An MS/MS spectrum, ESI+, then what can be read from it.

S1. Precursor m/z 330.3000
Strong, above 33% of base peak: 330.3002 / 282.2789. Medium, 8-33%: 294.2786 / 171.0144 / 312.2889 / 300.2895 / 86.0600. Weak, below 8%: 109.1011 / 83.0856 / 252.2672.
Composition C19H40NO3+; not identified further. RT = 603 s.
Assigned peaks: 330.3002 C19H40NO3+ precursor; 312.2889 C19H38NO2+ (H2O lost); 300.2895 C18H38NO2+ (CH2O lost); 294.2786 C19H36NO+ (2 H2O lost); 282.2789 C18H36NO+ (CH4O2 lost); 109.1011 C8H13+; 86.0600 C4H8NO+; 83.0856 C6H11+

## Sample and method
Source given for the study: environmental samples
Instrument: Q Exactive
Extract: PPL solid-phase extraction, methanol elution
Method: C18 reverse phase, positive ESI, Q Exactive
Material: seawater dissolved organic matter
Title: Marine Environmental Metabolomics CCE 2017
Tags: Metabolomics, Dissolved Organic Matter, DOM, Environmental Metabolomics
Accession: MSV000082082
